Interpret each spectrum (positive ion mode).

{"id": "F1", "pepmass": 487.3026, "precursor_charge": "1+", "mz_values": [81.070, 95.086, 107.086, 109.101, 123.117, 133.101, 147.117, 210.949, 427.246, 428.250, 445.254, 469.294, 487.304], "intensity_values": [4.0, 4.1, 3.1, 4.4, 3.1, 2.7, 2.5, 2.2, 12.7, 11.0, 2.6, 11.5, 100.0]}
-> C27H44NaO6+; most likely C27H44O6 as [M+Na]+. No structure assigned. Estimated probability 0.99. It comes off at 4.8 min.
Peaks:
  81.070 = C6H9+
  95.086 = C7H11+
  107.086 = C8H11+
  109.101 = C8H13+
  123.117 = C9H15+
  133.101 = C10H13+
  147.117 = C11H15+
  427.246 = C24H36NaO5+
  469.294 = C27H42NaO5+
  487.304 = precursor
Structure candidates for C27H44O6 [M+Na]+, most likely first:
  Ecdysone, CC(C(O)CCC(C)(C)O)C1CCC2(O)C3=CC(=O)C4CC(O)C(O)CC4(C)C3CCC12C (0.26)
  CC(CCC(O)C(C)(C)O)C1CCC2C(=CC3OOCC4=C3CC(O)CC4O)CCCC21C (0.04)
  CC(C)(O)CCC(O)C(C)(O)C1CCC2C3=CC(=O)C4CC(O)C(O)CC4(C)C3CCC21C (0.03)
  other (0.67)

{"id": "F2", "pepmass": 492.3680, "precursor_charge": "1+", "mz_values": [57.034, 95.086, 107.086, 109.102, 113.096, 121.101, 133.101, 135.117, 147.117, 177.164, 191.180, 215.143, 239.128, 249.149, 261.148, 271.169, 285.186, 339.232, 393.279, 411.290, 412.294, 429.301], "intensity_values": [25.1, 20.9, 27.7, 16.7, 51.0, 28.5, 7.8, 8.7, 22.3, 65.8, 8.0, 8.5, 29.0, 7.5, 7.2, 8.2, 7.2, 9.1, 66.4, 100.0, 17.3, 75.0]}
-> Composition C29H50NO5+; not identified further. Estimated probability 1.00. It comes off at 5.0 min.
Peaks:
  57.034 = C3H5O+
  95.086 = C7H11+
  107.086 = C8H11+
  109.102 = C8H13+
  113.096 = C7H13O+
  121.101 = C9H13+
  133.101 = C10H13+
  135.117 = C10H15+
  147.117 = C11H15+
  177.164 = C13H21+
  191.180 = C14H23+
  215.143 = C15H19O+
  239.128 = C13H19O4+
  249.149 = C15H21O3+
  261.148 = C16H21O3+
  393.279 = C27H37O2+
  411.290 = C27H39O3+
  429.301 = C27H41O4+

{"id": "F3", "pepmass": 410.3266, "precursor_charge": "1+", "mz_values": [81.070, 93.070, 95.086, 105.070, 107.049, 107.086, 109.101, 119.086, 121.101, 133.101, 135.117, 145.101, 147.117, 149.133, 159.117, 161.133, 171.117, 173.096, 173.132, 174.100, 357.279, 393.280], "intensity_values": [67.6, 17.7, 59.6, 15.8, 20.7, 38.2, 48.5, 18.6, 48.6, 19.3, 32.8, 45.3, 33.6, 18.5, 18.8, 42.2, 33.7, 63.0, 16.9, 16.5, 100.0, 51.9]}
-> Composition C24H44NO4+; not identified further. Estimated probability 0.99. It comes off at 5.1 min.
Peaks:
  81.070 = C6H9+
  93.070 = C7H9+
  95.086 = C7H11+
  105.070 = C8H9+
  107.049 = C7H7O+
  107.086 = C8H11+
  109.101 = C8H13+
  119.086 = C9H11+
  121.101 = C9H13+
  133.101 = C10H13+
  135.117 = C10H15+
  145.101 = C11H13+
  147.117 = C11H15+
  149.133 = C11H17+
  159.117 = C12H15+
  161.133 = C12H17+
  171.117 = C13H15+
  173.096 = C12H13O+
  173.132 = C13H17+
  357.279 = C24H37O2+

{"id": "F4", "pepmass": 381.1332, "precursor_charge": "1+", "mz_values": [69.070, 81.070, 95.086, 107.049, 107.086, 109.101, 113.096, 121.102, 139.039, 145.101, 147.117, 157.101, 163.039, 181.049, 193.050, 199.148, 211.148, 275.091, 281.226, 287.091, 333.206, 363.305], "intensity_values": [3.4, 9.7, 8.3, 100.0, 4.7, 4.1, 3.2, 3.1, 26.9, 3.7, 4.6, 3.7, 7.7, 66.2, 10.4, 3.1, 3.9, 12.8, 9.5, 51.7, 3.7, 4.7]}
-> C22H21O6+; most likely C22H20O6 as [M+H]+. No structure assigned. Class: Diarylheptanoids. Estimated probability 0.96. It comes off at 5.2 min.
Peaks:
  81.070 = C6H9+
  95.086 = C7H11+
  107.049 = C7H7O+
  107.086 = C8H11+
  109.101 = C8H13+
  139.039 = C7H7O3+
  147.117 = C11H15+
  163.039 = C9H7O3+
  181.049 = C9H9O4+
  193.050 = C10H9O4+
  275.091 = C15H15O5+
  287.091 = C16H15O5+
Structure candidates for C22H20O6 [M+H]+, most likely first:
  O=C(CCc1ccc(O)cc1)c1c(O)cc(O)c(Cc2ccccc2O)c1O (in silico) (0.17)
  CC(=O)c1c(O)c(Cc2ccccc2O)c(O)c(Cc2ccccc2O)c1O (0.04)
  other (0.79)

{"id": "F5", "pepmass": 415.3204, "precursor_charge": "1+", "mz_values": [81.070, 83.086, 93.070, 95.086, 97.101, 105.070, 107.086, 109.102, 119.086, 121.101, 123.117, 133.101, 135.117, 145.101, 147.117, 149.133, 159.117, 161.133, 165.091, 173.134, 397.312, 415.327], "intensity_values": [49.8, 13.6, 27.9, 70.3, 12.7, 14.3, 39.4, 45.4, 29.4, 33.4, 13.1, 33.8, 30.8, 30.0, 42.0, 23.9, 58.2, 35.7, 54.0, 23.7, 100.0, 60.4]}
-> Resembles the [M+H-H2O]+ spectrum of terpestacin (CC1=CCC2(C)C(=O)C(O)=C(C(C)CO)C2CC=C(C)C(O)CCC(C)=CCC1, m/z 385.2737); the precursor differs by +C2H6. Ion formula C27H43O3+. Treat the relationship as a lead only. It comes off at 5.7 min.
Peaks:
  81.070 = C6H9+
  93.070 = C7H9+
  95.086 = C7H11+
  105.070 = C8H9+
  107.086 = C8H11+
  109.102 = C8H13+
  119.086 = C9H11+
  121.101 = C9H13+
  123.117 = C9H15+
  133.101 = C10H13+
  135.117 = C10H15+
  145.101 = C11H13+
  147.117 = C11H15+
  149.133 = C11H17+
  159.117 = C12H15+
  161.133 = C12H17+
  397.312 = C27H41O2+

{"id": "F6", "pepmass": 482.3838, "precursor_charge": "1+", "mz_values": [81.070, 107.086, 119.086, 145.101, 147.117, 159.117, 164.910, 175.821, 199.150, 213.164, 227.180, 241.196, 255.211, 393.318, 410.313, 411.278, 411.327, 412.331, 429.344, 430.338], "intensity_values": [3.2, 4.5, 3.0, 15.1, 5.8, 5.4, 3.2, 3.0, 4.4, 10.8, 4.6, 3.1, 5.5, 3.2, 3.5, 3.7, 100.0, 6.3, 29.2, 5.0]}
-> Composition C28H52NO5+; not identified further. Class: Steroids and steroid derivatives. Estimated probability 0.98. It comes off at 6.0 min.
Peaks:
  107.086 = C8H11+
  145.101 = C11H13+
  147.117 = C11H15+
  159.117 = C12H15+
  213.164 = C16H21+
  227.180 = C17H23+
  255.211 = C19H27+
  411.327 = C28H43O2+

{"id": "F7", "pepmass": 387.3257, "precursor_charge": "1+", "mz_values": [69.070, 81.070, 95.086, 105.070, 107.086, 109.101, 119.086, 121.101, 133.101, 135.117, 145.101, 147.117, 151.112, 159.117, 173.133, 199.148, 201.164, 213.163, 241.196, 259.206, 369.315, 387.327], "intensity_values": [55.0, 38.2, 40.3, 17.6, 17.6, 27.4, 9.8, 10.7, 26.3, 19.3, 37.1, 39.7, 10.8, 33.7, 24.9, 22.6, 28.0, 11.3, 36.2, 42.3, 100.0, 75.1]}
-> Composition C26H43O2+; not identified further. Class: Steroids and steroid derivatives. Estimated probability 1.00. It comes off at 6.1 min.
Peaks:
  69.070 = C5H9+
  81.070 = C6H9+
  95.086 = C7H11+
  105.070 = C8H9+
  107.086 = C8H11+
  109.101 = C8H13+
  119.086 = C9H11+
  121.101 = C9H13+
  133.101 = C10H13+
  135.117 = C10H15+
  145.101 = C11H13+
  147.117 = C11H15+
  151.112 = C10H15O+
  159.117 = C12H15+
  173.133 = C13H17+
  199.148 = C15H19+
  201.164 = C15H21+
  213.163 = C16H21+
  241.196 = C18H25+
  259.206 = C18H27O+
  369.315 = C26H41O+
  387.327 = precursor

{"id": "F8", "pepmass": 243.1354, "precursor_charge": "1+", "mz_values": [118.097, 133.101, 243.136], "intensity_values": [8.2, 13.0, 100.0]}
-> Composition C14H20NaO2+; not identified further. This ion alone may not settle the call. Estimated probability 0.96. It comes off at 6.1 min.
Peaks:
  133.101 = C10H13+
  243.136 = precursor

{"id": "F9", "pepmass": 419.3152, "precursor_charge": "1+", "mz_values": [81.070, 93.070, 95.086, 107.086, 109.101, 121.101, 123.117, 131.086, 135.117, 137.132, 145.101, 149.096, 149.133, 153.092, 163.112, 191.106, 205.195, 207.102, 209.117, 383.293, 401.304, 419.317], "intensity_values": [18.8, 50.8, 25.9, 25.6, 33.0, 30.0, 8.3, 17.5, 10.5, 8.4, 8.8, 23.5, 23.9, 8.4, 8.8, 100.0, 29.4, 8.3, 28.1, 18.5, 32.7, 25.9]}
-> Composition C26H43O4+; not identified further. Estimated probability 1.00. It comes off at 6.3 min.
Peaks:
  81.070 = C6H9+
  93.070 = C7H9+
  95.086 = C7H11+
  107.086 = C8H11+
  109.101 = C8H13+
  121.101 = C9H13+
  123.117 = C9H15+
  131.086 = C10H11+
  135.117 = C10H15+
  137.132 = C10H17+
  145.101 = C11H13+
  149.096 = C10H13O+
  149.133 = C11H17+
  153.092 = C9H13O2+
  163.112 = C11H15O+
  191.106 = C12H15O2+
  205.195 = C15H25+
  207.102 = C12H15O3+
  209.117 = C12H17O3+
  383.293 = C26H39O2+
  401.304 = C26H41O3+
  419.317 = precursor

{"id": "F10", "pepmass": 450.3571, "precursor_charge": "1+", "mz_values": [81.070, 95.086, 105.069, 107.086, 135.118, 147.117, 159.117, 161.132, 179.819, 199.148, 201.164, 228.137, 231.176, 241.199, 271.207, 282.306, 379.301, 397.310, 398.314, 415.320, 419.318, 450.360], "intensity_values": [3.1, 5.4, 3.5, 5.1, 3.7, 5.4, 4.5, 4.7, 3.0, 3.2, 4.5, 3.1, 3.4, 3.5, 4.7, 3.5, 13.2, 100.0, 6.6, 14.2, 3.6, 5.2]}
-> C27H48NO4+; most likely C27H44O4 as [M+NH4]+. No structure assigned. Class: Steroids and steroid derivatives. Estimated probability 0.96. It comes off at 6.9 min.
Peaks:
  95.086 = C7H11+
  107.086 = C8H11+
  147.117 = C11H15+
  159.117 = C12H15+
  161.132 = C12H17+
  201.164 = C15H21+
  379.301 = C27H39O+
  397.310 = C27H41O2+
  415.320 = C27H43O3+
  450.360 = precursor
Structure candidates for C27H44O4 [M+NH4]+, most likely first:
  3beta,7alpha-Dihydroxy-5-cholestenoate, CC(CCCC(C)C1CCC2C3C(O)C=C4CC(O)CCC4(C)C3CCC12C)C(=O)O (0.24)
  CC12CCC3C(C(CCCCCCCC(=O)O)CC4CC(=O)CCC43C)C1CCC2O (0.05)
  other (0.71)

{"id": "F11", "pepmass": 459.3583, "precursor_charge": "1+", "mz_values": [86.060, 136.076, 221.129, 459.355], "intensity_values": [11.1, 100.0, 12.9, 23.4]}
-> Composition C28H47N2O3+; not identified further. This ion alone may not settle the call. Estimated probability 0.93. It comes off at 7.2 min.
Peaks:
  86.060 = C4H8NO+
  136.076 = C8H10NO+
  221.129 = C12H17N2O2+
  459.355 = precursor

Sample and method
Organism: Rattus norvegicus
Mass spectrometer: Q Exactive
Preparation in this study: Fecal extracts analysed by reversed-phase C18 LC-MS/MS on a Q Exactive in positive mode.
Material: feces
Setting: normal light-dark cycle
Treatment: prebiotic diet
Data set: ONR Primary - Rat - fecal
Tags: ONR, Stool, metabolomics, sleep, GNPS
